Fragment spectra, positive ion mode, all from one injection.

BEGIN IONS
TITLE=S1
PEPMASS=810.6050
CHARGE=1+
124.9996 3 C2H6O4P+
184.0725 37 C5H15NO4P+
184.8589 3
184.9586 3
185.0647 3
185.1667 2
524.3710 3 C26H55NO7P+
808.0058 10
810.5953 100 C46H85NO8P+ (precursor)
END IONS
Fragments are those of a phosphatidylcholine. Mass fits PC 38:4, C46H84NO8P, as [M+H]+. Observed at 414 s.

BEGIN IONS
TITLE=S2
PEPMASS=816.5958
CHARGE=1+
184.0728 58 C5H15NO4P+
185.0761 9
756.5521 6
758.5681 42
808.5811 5
811.6033 100
816.5929 65 C48H83NO7P+ (precursor)
END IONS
ether phosphatidylcholine; PC O-40:8; C48H82NO7P; [M+H]+. Observed at 399 s.

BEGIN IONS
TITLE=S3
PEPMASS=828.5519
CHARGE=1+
184.0730 1
623.5016 1
645.4850 13
769.4778 16 C43H71NaO8P+ (C3H9N lost)
770.5688 1
806.5673 3
807.5704 3
828.5512 100 C46H80NNaO8P+ (precursor)
END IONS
Ion C46H80NNaO8P+, likely [M+Na]+ of C46H80NO8P; structure open. Class: Glycerophospholipids. Observed at 370 s.

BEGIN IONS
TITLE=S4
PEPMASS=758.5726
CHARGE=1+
86.0970 2 C5H12N+
124.9993 5 C2H6O4P+
184.0722 43 C5H15NO4P+
184.8574 5
184.9580 4
185.0633 4
185.1662 3
496.3379 5 C24H51NO7P+
502.3266 2 C26H49NO6P+
575.5012 2 C37H67O4+ (C5H14NO4P lost)
756.1415 12
758.5623 100 C42H81NO8P+ (precursor)
END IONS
phosphatidylcholine; PC 34:2; C42H80NO8P; [M+H]+. Observed at 377 s.

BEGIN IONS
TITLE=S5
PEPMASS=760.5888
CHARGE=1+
124.9996 4 C2H6O4P+
184.0727 38 C5H15NO4P+
184.8588 4
184.9587 3
185.0657 4
185.1670 3
496.3395 3 C24H51NO7P+
758.1519 9
760.5812 100 C42H83NO8P+ (precursor)
END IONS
Fragments are those of a phosphatidylcholine. Mass fits PC 34:1, C42H82NO8P, as [M+H]+. Observed at 403 s.

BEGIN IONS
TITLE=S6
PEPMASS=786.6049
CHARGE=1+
124.9996 3 C2H6O4P+
184.0728 44 C5H15NO4P+
184.8624 2
184.9596 3
185.0656 3
185.1669 2
784.0840 8
786.5976 100 C44H85NO8P+ (precursor)
END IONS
phosphatidylcholine; PC 36:2; C44H84NO8P; [M+H]+. Observed at 413 s.

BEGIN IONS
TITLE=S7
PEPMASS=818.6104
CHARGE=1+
184.0735 18 C5H15NO4P+
385.2745 1
748.5306 2 C43H75NO7P+ (C5H10 lost)
759.4962 1
760.5875 10
818.6089 100 C48H85NO7P+ (precursor)
END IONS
[M+H]+ of PC O-40:7, C48H84NO7P (rule-based lipid annotation). Observed at 401 s.

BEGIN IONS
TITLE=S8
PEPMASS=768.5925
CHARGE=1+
184.0734 25 C5H15NO4P+
627.5343 4 C41H71O4+ (C3H12NO3P lost)
760.5872 18
768.5909 100 C44H83NO7P+ (precursor)
END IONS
Lipid: PC O-36:4 (C44H82NO7P, [M+H]+). Only the total of carbons and double bonds is known. Observed at 406 s.

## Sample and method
Source: Mus musculus
Preparation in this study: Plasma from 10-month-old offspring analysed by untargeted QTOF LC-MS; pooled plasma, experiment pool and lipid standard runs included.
Treatment: maternal Western high-fat diet, no BPA
Time: 10 months
Material: plasma
Dataset: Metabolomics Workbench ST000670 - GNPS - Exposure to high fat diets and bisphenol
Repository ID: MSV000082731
